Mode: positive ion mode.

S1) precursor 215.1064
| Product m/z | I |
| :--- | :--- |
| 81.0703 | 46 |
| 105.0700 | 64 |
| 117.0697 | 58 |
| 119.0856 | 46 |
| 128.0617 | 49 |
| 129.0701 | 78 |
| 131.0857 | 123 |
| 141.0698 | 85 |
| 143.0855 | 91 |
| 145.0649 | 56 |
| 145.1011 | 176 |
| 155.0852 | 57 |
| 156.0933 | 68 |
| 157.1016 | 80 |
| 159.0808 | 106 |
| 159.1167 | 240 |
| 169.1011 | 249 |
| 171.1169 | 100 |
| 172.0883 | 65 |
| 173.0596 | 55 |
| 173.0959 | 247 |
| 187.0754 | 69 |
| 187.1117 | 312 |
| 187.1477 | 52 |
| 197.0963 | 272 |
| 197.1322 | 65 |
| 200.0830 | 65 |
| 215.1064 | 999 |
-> The ion is C14H15O2+. Confidence 1.00. It comes off at 449 s.
Peak assignments: 81.0703 C6H9+; 105.0700 C8H9+; 117.0697 C9H9+; 119.0856 C9H11+; 128.0617 C10H8+•; 129.0701 C10H9+; 131.0857 C10H11+; 141.0698 C11H9+; 143.0855 C11H11+; 145.0649 C10H9O+; 145.1011 C11H13+; 155.0852 C12H11+; 156.0933 C12H12+•; 157.1016 C12H13+; 159.0808 C11H11O+; 159.1167 C12H15+; 169.1011 C13H13+; 171.1169 C13H15+; 172.0883 C12H12O+•; 173.0596 C11H9O2+; 173.0959 C12H13O+; 187.0754 C12H11O2+; 187.1117 C13H15O+; 197.0963 C14H13O+; 200.0830 C13H12O2+•; 215.1064 C14H15O2+ (precursor)

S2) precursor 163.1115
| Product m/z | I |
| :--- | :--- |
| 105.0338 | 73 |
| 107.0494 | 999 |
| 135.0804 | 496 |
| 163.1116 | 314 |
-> The ion is C11H15O+. Confidence 1.00. It comes off at 450 s.
Peak assignments: 105.0338 C7H5O+; 107.0494 C7H7O+; 163.1116 C11H15O+ (precursor)

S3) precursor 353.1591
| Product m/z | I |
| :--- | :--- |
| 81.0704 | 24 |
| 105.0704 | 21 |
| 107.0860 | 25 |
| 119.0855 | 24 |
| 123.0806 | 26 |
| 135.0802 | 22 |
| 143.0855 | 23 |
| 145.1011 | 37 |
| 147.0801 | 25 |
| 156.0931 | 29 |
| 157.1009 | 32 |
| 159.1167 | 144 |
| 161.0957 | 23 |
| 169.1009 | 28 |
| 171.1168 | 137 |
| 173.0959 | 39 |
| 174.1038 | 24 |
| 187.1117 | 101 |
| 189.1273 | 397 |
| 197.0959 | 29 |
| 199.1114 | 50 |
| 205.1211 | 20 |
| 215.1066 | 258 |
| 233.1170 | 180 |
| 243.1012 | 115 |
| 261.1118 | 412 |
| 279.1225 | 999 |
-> Ion C18H25O7+, likely [M+H]+ of C18H24O7; structure open. Confidence 0.95. It comes off at 451 s.
Peak assignments: 159.1167 C12H15+; 171.1168 C13H15+; 187.1117 C13H15O+; 189.1273 C13H17O+; 199.1114 C14H15O+; 215.1066 C14H15O2+; 233.1170 C14H17O3+; 243.1012 C15H15O3+; 261.1118 C15H17O4+; 279.1225 C15H19O5+

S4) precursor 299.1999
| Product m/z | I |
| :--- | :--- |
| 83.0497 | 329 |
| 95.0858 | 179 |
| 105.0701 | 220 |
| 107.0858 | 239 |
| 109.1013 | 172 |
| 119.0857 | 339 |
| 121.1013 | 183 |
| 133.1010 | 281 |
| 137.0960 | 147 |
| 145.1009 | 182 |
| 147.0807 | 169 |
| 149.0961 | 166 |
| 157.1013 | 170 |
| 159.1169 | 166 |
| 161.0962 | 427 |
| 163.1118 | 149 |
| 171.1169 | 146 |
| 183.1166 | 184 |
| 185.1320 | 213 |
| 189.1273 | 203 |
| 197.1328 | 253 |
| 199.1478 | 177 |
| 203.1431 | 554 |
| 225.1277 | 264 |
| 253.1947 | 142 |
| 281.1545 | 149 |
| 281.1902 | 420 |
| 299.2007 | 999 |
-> The ion is C20H27O2+. Confidence 1.00. It comes off at 451 s.
Peak assignments: 83.0497 C5H7O+; 95.0858 C7H11+; 105.0701 C8H9+; 107.0858 C8H11+; 109.1013 C8H13+; 119.0857 C9H11+; 121.1013 C9H13+; 133.1010 C10H13+; 137.0960 C9H13O+; 145.1009 C11H13+; 147.0807 C10H11O+; 149.0961 C10H13O+; 157.1013 C12H13+; 159.1169 C12H15+; 161.0962 C11H13O+; 163.1118 C11H15O+; 171.1169 C13H15+; 183.1166 C14H15+; 185.1320 C14H17+; 189.1273 C13H17O+; 197.1328 C15H17+; 199.1478 C15H19+; 203.1431 C14H19O+; 225.1277 C16H17O+; 253.1947 C19H25+; 281.1902 C20H25O+; 299.2007 C20H27O2+ (precursor)

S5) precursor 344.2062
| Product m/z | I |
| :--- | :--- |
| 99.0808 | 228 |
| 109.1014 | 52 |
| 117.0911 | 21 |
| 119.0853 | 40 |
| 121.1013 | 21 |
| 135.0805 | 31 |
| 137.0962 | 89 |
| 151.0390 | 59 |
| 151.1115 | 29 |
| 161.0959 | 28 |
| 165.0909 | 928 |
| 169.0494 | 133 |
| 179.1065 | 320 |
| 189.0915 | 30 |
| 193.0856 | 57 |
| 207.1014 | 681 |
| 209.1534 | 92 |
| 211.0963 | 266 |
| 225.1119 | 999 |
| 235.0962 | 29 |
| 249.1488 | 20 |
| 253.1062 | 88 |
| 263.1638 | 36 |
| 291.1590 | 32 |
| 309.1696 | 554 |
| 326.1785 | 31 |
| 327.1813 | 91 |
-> Ion C17H30NO6+, likely [M+NH4]+ of C17H26O6; structure open. Confidence 0.99. It comes off at 451 s.
Peak assignments: 99.0808 C6H11O+; 109.1014 C8H13+; 137.0962 C9H13O+; 151.0390 C8H7O3+; 165.0909 C10H13O2+; 169.0494 C8H9O4+; 179.1065 C11H15O2+; 209.1534 C13H21O2+; 211.0963 C11H15O4+; 225.1119 C12H17O4+; 309.1696 C17H25O5+; 327.1813 C17H27O6+

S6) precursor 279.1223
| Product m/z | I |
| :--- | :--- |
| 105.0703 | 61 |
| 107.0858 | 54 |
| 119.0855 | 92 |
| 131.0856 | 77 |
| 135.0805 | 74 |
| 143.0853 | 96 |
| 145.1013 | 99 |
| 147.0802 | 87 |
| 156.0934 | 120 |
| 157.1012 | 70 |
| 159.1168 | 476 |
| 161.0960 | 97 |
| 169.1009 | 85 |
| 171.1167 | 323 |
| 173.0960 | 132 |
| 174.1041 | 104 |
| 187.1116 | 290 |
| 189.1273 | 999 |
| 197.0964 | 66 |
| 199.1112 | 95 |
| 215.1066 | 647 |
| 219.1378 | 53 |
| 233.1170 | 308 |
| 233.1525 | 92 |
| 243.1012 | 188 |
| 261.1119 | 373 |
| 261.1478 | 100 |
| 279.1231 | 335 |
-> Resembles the [M+H]+ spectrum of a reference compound (CC1C(=O)OC2C1CCC1(C)C(=O)C(=O)C(O)C(C)C21, m/z 281.1384); the precursor differs by -H2. Ion C15H19O5+, neutral C15H18O5. Reads as two fewer hydrogens (one more ring or double bond). The scaffold is a hypothesis. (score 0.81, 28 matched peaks) May be an in-source fragment of S3. It comes off at 452 s.
Peak assignments: 105.0703 C8H9+; 107.0858 C8H11+; 119.0855 C9H11+; 131.0856 C10H11+; 143.0853 C11H11+; 145.1013 C11H13+; 147.0802 C10H11O+; 156.0934 C12H12+•; 157.1012 C12H13+; 159.1168 C12H15+; 161.0960 C11H13O+; 169.1009 C13H13+; 171.1167 C13H15+; 173.0960 C12H13O+; 174.1041 C12H14O+•; 187.1116 C13H15O+; 189.1273 C13H17O+; 197.0964 C14H13O+; 199.1112 C14H15O+; 215.1066 C14H15O2+; 233.1170 C14H17O3+; 243.1012 C15H15O3+; 261.1119 C15H17O4+; 279.1231 C15H19O5+ (precursor)

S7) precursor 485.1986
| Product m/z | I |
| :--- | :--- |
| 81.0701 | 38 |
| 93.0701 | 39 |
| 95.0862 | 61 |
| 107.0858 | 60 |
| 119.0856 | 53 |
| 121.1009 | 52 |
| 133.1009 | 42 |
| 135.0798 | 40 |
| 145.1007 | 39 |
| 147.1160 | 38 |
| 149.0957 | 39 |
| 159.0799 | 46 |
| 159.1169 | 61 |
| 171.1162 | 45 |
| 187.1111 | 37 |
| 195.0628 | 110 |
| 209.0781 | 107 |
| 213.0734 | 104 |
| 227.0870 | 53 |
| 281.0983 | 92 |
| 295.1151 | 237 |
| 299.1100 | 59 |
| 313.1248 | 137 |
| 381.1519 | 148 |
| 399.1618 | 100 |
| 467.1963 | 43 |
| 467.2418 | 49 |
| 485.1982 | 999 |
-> Ion C21H34NaO11+, likely [M+Na]+ of C21H34O11; structure open. Class: Carboxylic acids and derivatives. Confidence 0.95. It comes off at 454 s.
Chance of each structure for C21H34O11 [M+Na]+: COC(=O)CC(C)OC(=O)CC(C)OC(=O)CC(C)OC(=O)CC(C)OC(=O)CC(C)O (in silico), p=0.13; something else, p=0.87
Peak assignments: 81.0701 C6H9+; 93.0701 C7H9+; 95.0862 C7H11+; 107.0858 C8H11+; 119.0856 C9H11+; 121.1009 C9H13+; 133.1009 C10H13+; 145.1007 C11H13+; 149.0957 C10H13O+; 159.0799 C11H11O+; 159.1169 C12H15+; 195.0628 C8H12NaO4+; 209.0781 C9H14NaO4+; 213.0734 C8H14NaO5+; 227.0870 C18H11+; 295.1151 C13H20NaO6+; 299.1100 C12H20NaO7+; 381.1519 C17H26NaO8+; 485.1982 C21H34NaO11+ (precursor)

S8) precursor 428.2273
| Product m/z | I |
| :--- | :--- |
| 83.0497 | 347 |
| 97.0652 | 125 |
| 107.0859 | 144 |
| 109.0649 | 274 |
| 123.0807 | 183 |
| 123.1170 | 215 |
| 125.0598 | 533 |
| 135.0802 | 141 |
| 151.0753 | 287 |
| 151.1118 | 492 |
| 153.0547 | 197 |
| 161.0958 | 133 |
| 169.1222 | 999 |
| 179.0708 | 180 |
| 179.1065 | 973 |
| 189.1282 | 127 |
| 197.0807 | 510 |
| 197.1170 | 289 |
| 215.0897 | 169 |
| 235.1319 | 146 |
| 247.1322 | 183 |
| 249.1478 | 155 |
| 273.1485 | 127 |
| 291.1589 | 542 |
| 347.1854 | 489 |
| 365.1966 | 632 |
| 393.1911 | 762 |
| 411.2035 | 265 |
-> Ion C21H34NO8+, likely [M+NH4]+ of C21H30O8; structure open. Confidence 0.98. It comes off at 456 s.
Peak assignments: 83.0497 C5H7O+; 97.0652 C6H9O+; 107.0859 C8H11+; 109.0649 C7H9O+; 123.0807 C8H11O+; 123.1170 C9H15+; 125.0598 C7H9O2+; 151.0753 C9H11O2+; 151.1118 C10H15O+; 153.0547 C8H9O3+; 161.0958 C11H13O+; 169.1222 C10H17O2+; 179.0708 C10H11O3+; 179.1065 C11H15O2+; 189.1282 C13H17O+; 197.0807 C10H13O4+; 197.1170 C11H17O3+; 291.1589 C17H23O4+; 347.1854 C20H27O5+; 365.1966 C20H29O6+; 393.1911 C21H29O7+; 411.2035 C21H31O8+

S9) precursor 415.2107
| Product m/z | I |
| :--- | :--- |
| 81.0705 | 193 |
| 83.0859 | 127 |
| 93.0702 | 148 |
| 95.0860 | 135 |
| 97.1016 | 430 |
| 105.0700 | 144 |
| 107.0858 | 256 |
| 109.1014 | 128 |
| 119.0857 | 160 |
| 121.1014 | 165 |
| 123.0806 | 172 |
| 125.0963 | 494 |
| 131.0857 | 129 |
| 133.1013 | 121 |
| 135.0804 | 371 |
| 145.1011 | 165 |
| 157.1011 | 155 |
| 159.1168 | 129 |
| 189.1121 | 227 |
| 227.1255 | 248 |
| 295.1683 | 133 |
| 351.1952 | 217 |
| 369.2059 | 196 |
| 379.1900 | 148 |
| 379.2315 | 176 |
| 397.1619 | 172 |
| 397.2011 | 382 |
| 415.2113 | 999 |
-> The ion is C24H31O6+. Confidence 0.99. It comes off at 459 s.
Peak assignments: 81.0705 C6H9+; 83.0859 C6H11+; 93.0702 C7H9+; 95.0860 C7H11+; 97.1016 C7H13+; 105.0700 C8H9+; 107.0858 C8H11+; 109.1014 C8H13+; 119.0857 C9H11+; 121.1014 C9H13+; 123.0806 C8H11O+; 125.0963 C8H13O+; 131.0857 C10H11+; 133.1013 C10H13+; 145.1011 C11H13+; 157.1011 C12H13+; 159.1168 C12H15+; 189.1121 C9H17O4+; 351.1952 C23H27O3+; 369.2059 C23H29O4+; 379.1900 C24H27O4+; 397.2011 C24H29O5+; 415.2113 C24H31O6+ (precursor)

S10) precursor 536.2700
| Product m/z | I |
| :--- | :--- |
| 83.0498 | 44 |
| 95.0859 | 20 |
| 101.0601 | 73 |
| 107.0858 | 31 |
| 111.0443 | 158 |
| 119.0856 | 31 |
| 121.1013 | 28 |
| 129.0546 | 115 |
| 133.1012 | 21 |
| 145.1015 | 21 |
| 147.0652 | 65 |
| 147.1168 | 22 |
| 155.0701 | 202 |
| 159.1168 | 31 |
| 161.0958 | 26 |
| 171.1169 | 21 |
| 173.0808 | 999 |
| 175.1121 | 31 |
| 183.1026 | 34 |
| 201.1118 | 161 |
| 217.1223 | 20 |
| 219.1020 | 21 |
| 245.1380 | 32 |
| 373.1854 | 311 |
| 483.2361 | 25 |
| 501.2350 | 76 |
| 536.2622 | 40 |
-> Ion C24H42NO12+, likely [M+NH4]+ of C24H38O12; structure open. Confidence 0.97. It comes off at 463 s.
Peak assignments: 83.0498 C5H7O+; 101.0601 C5H9O2+; 111.0443 C6H7O2+; 129.0546 C6H9O3+; 147.0652 C6H11O4+; 155.0701 C8H11O3+; 173.0808 C8H13O4+; 201.1118 C10H17O4+; 373.1854 C18H29O8+; 501.2350 C24H37O11+

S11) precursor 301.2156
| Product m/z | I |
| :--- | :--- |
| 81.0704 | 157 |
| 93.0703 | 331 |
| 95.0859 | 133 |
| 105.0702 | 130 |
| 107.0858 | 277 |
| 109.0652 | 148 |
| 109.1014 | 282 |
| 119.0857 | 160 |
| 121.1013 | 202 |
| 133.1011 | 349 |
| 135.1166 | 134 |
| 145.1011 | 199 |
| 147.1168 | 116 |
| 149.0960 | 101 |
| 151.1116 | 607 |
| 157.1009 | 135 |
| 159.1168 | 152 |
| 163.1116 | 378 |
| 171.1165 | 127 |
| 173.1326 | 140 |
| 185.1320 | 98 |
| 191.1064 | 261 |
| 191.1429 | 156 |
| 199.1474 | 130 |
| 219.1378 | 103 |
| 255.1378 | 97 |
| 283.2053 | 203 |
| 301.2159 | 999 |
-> The ion is C20H29O2+. Confidence 1.00. It comes off at 464 s.
Peak assignments: 81.0704 C6H9+; 93.0703 C7H9+; 95.0859 C7H11+; 105.0702 C8H9+; 107.0858 C8H11+; 109.0652 C7H9O+; 109.1014 C8H13+; 119.0857 C9H11+; 121.1013 C9H13+; 133.1011 C10H13+; 135.1166 C10H15+; 145.1011 C11H13+; 147.1168 C11H15+; 149.0960 C10H13O+; 151.1116 C10H15O+; 157.1009 C12H13+; 159.1168 C12H15+; 163.1116 C11H15O+; 171.1165 C13H15+; 173.1326 C13H17+; 185.1320 C14H17+; 191.1064 C12H15O2+; 191.1429 C13H19O+; 219.1378 C14H19O2+; 283.2053 C20H27O+; 301.2159 C20H29O2+ (precursor)

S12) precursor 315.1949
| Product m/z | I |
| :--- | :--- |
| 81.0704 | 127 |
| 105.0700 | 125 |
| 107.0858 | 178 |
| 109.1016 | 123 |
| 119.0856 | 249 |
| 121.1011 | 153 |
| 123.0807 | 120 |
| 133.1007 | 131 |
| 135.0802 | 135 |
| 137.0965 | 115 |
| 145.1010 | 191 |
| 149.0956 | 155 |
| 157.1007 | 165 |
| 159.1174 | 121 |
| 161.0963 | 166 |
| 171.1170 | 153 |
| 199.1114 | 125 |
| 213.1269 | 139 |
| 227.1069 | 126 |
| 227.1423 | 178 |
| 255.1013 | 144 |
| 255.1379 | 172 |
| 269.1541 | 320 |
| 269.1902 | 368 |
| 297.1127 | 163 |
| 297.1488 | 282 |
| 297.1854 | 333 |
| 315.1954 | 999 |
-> The ion is C20H27O3+. Confidence 1.00. It comes off at 464 s.
Peak assignments: 81.0704 C6H9+; 105.0700 C8H9+; 107.0858 C8H11+; 109.1016 C8H13+; 119.0856 C9H11+; 121.1011 C9H13+; 123.0807 C8H11O+; 133.1007 C10H13+; 137.0965 C9H13O+; 145.1010 C11H13+; 149.0956 C10H13O+; 157.1007 C12H13+; 159.1174 C12H15+; 161.0963 C11H13O+; 171.1170 C13H15+; 199.1114 C14H15O+; 213.1269 C15H17O+; 227.1069 C15H15O2+; 255.1379 C17H19O2+; 269.1541 C18H21O2+; 269.1902 C19H25O+; 297.1854 C20H25O2+; 315.1954 C20H27O3+ (precursor)

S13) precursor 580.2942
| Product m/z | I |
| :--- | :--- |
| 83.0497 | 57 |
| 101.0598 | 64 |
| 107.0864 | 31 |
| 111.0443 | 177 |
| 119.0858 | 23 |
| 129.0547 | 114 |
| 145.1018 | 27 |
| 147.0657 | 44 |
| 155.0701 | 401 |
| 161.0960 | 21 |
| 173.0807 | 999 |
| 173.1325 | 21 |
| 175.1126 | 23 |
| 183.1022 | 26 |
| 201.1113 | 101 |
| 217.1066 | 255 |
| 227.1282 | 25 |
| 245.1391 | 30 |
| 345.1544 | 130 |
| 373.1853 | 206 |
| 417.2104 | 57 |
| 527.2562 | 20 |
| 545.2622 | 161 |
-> Ion C26H46NO13+, likely [M+NH4]+ of C26H42O13; structure open. Class: Carboxylic acids and derivatives. Confidence 0.96. It comes off at 466 s.
Peak assignments: 83.0497 C5H7O+; 101.0598 C5H9O2+; 111.0443 C6H7O2+; 129.0547 C6H9O3+; 147.0657 C6H11O4+; 155.0701 C8H11O3+; 173.0807 C8H13O4+; 217.1066 C10H17O5+; 345.1544 C16H25O8+; 373.1853 C18H29O8+

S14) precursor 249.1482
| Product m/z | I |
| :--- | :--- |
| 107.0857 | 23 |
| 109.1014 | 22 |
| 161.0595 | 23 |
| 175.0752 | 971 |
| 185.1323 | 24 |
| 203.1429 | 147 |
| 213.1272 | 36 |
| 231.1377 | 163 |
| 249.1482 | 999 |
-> The ion is C15H21O3+. Confidence 1.00. It comes off at 468 s.
Peak assignments: 175.0752 C11H11O2+; 203.1429 C14H19O+; 231.1377 C15H19O2+; 249.1482 C15H21O3+ (precursor)

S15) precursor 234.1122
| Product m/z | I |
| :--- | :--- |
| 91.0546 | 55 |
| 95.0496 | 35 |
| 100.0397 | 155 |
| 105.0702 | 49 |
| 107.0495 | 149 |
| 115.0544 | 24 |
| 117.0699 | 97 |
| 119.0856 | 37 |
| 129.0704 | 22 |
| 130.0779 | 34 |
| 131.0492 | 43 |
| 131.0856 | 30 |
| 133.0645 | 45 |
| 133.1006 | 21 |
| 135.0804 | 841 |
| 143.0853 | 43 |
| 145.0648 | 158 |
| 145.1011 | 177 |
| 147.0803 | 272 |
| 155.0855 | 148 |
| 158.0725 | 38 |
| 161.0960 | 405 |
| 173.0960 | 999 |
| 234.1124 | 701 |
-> Level 3: related to the [M+H]+ ion of Metaxalone, Cc1cc(C)cc(OCC2CNC(=O)O2)c1, with +C (+12.0000 Da). That gives C13H15NO3 ([M+H]+). The link is tentative. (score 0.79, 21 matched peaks). It comes off at 469 s.
Peak assignments: 91.0546 C7H7+; 95.0496 C6H7O+; 100.0397 C4H6NO2+; 105.0702 C8H9+; 107.0495 C7H7O+; 115.0544 C9H7+; 117.0699 C9H9+; 119.0856 C9H11+; 129.0704 C10H9+; 131.0492 C9H7O+; 131.0856 C10H11+; 133.1006 C10H13+; 143.0853 C11H11+; 145.0648 C10H9O+; 145.1011 C11H13+; 147.0803 C10H11O+; 155.0855 C12H11+; 161.0960 C11H13O+; 173.0960 C12H13O+; 234.1124 C13H16NO3+ (precursor)

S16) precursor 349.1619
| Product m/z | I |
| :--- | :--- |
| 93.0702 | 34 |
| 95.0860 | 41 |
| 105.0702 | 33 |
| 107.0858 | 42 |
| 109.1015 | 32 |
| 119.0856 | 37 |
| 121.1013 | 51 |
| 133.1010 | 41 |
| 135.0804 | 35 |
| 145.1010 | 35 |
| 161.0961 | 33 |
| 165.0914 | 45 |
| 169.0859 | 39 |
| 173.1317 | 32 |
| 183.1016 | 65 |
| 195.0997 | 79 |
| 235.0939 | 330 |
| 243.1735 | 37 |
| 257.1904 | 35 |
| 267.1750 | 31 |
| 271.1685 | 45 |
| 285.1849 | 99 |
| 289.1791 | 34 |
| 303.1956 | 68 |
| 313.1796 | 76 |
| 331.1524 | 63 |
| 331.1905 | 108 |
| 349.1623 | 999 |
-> Ion C17H26NaO6+, likely [M+Na]+ of C17H26O6; structure open. Confidence 0.99. It comes off at 471 s.
Peak assignments: 93.0702 C7H9+; 95.0860 C7H11+; 105.0702 C8H9+; 107.0858 C8H11+; 109.1015 C8H13+; 119.0856 C9H11+; 121.1013 C9H13+; 133.1010 C10H13+; 145.1010 C11H13+; 161.0961 C11H13O+; 165.0914 C10H13O2+; 169.0859 C9H13O3+; 183.1016 C10H15O3+; 195.0997 C9H16NaO3+; 235.0939 C11H16NaO4+; 331.1524 C17H24NaO5+; 349.1623 C17H26NaO6+ (precursor)

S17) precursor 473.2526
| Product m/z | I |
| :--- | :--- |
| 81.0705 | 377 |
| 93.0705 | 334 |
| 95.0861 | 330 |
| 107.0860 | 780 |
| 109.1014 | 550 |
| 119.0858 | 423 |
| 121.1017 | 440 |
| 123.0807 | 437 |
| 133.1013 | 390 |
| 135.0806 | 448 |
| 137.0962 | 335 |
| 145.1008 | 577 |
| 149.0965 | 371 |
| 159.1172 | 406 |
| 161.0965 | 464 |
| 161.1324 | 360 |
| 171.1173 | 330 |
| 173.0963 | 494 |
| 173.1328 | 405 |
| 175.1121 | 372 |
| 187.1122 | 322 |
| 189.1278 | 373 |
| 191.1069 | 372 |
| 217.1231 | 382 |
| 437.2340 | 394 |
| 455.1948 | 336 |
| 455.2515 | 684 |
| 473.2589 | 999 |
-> The ion is C27H37O7+. Confidence 0.96. It comes off at 472 s.
Peak assignments: 81.0705 C6H9+; 93.0705 C7H9+; 95.0861 C7H11+; 107.0860 C8H11+; 109.1014 C8H13+; 119.0858 C9H11+; 121.1017 C9H13+; 123.0807 C8H11O+; 133.1013 C10H13+; 137.0962 C9H13O+; 145.1008 C11H13+; 149.0965 C10H13O+; 159.1172 C12H15+; 161.0965 C11H13O+; 161.1324 C12H17+; 171.1173 C13H15+; 173.0963 C12H13O+; 173.1328 C13H17+; 175.1121 C12H15O+; 187.1122 C13H15O+; 189.1278 C13H17O+; 191.1069 C12H15O2+; 217.1231 C14H17O2+; 437.2340 C27H33O5+; 473.2589 C27H37O7+ (precursor)

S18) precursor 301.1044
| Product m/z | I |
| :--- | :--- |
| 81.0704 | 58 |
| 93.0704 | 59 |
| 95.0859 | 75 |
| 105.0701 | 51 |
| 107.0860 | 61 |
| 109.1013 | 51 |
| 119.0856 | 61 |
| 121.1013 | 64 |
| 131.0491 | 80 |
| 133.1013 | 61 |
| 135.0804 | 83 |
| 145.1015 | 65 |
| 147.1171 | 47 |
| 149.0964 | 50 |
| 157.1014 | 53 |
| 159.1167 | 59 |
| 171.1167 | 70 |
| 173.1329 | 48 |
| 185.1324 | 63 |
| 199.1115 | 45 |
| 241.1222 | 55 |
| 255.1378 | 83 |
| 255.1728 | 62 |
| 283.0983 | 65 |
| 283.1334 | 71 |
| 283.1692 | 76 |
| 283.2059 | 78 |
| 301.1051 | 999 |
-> The ion is C15H18NaO5+. This ion alone may not settle the call. Confidence 0.98. It comes off at 472 s.
Peak assignments: 81.0704 C6H9+; 93.0704 C7H9+; 95.0859 C7H11+; 105.0701 C8H9+; 107.0860 C8H11+; 109.1013 C8H13+; 119.0856 C9H11+; 121.1013 C9H13+; 131.0491 C9H7O+; 133.1013 C10H13+; 145.1015 C11H13+; 147.1171 C11H15+; 149.0964 C10H13O+; 157.1014 C12H13+; 159.1167 C12H15+; 171.1167 C13H15+; 173.1329 C13H17+; 199.1115 C14H15O+; 301.1051 C15H18NaO5+ (precursor)

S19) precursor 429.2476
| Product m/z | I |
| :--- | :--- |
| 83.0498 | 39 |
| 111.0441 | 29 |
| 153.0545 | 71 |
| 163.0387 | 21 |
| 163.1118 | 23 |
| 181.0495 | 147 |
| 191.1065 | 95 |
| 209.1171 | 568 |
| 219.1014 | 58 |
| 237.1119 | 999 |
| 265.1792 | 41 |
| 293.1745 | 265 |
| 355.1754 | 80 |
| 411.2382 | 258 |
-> The ion is C22H37O8+. Confidence 0.98. It comes off at 473 s.
Peak assignments: 153.0545 C8H9O3+; 181.0495 C9H9O4+; 191.1065 C12H15O2+; 209.1171 C12H17O3+; 219.1014 C13H15O3+; 237.1119 C13H17O4+; 293.1745 C17H25O4+; 355.1754 C18H27O7+; 411.2382 C22H35O7+

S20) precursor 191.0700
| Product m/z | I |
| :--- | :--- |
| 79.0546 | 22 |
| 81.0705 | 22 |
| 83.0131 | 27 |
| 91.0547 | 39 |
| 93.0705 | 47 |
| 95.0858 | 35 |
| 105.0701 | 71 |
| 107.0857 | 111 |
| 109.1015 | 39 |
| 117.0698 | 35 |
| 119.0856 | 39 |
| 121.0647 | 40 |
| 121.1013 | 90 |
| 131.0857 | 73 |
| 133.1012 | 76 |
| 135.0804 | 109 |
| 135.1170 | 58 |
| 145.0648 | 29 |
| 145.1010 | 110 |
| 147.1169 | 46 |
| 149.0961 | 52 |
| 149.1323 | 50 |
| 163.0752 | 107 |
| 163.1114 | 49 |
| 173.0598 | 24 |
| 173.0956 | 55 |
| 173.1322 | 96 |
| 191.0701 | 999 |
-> The ion is C11H11O3+. This ion alone may not settle the call. Confidence 0.98. It comes off at 478 s.
Peak assignments: 79.0546 C6H7+; 83.0131 C4H3O2+; 91.0547 C7H7+; 93.0705 C7H9+; 105.0701 C8H9+; 107.0857 C8H11+; 117.0698 C9H9+; 119.0856 C9H11+; 121.0647 C8H9O+; 145.0648 C10H9O+; 163.0752 C10H11O2+; 173.0598 C11H9O2+; 191.0701 C11H11O3+ (precursor)

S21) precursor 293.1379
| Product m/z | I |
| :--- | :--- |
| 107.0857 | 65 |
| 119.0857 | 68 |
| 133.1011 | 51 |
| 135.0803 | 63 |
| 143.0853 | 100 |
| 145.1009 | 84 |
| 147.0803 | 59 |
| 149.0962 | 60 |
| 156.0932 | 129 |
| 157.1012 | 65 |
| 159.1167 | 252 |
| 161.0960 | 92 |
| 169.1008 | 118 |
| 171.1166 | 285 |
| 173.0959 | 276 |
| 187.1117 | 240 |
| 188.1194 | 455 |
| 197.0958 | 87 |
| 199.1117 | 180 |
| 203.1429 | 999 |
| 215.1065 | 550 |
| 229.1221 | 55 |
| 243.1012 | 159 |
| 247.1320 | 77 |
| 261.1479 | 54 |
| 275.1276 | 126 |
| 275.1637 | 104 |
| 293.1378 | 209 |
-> The ion is C16H21O5+. Confidence 0.99. It comes off at 478 s.
Peak assignments: 107.0857 C8H11+; 119.0857 C9H11+; 133.1011 C10H13+; 143.0853 C11H11+; 145.1009 C11H13+; 147.0803 C10H11O+; 149.0962 C10H13O+; 156.0932 C12H12+•; 157.1012 C12H13+; 159.1167 C12H15+; 161.0960 C11H13O+; 169.1008 C13H13+; 171.1166 C13H15+; 173.0959 C12H13O+; 187.1117 C13H15O+; 188.1194 C13H16O+•; 197.0958 C14H13O+; 199.1117 C14H15O+; 203.1429 C14H19O+; 215.1065 C14H15O2+; 229.1221 C15H17O2+; 243.1012 C15H15O3+; 275.1276 C16H19O4+; 293.1378 C16H21O5+ (precursor)

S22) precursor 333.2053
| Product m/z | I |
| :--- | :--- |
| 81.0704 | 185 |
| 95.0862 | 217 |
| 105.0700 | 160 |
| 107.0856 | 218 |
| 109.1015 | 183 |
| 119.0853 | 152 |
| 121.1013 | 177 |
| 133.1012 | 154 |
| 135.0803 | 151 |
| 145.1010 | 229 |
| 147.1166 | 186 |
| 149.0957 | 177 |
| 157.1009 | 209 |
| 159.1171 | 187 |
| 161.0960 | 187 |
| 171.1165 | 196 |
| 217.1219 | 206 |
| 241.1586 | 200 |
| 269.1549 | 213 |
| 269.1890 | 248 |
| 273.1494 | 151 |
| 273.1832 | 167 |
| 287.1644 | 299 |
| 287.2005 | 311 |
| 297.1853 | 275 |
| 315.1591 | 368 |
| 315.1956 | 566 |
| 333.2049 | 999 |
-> The ion is C20H29O4+. Confidence 1.00. It comes off at 479 s.
Peak assignments: 81.0704 C6H9+; 95.0862 C7H11+; 105.0700 C8H9+; 107.0856 C8H11+; 109.1015 C8H13+; 119.0853 C9H11+; 121.1013 C9H13+; 133.1012 C10H13+; 145.1010 C11H13+; 147.1166 C11H15+; 149.0957 C10H13O+; 157.1009 C12H13+; 159.1171 C12H15+; 161.0960 C11H13O+; 171.1165 C13H15+; 217.1219 C14H17O2+; 241.1586 C17H21O+; 269.1549 C18H21O2+; 273.1494 C17H21O3+; 287.1644 C18H23O3+; 287.2005 C19H27O2+; 297.1853 C20H25O2+; 315.1956 C20H27O3+; 333.2049 C20H29O4+ (precursor)

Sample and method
Source given for the study: environmental samples
Instrument: Q Exactive
Study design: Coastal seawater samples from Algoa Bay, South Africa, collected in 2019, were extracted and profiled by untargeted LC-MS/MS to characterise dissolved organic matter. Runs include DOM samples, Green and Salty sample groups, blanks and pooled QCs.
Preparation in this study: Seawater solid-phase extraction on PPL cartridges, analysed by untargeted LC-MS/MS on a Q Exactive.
Material: coastal sea water DOM
Extract: PPL solid-phase extraction
Project: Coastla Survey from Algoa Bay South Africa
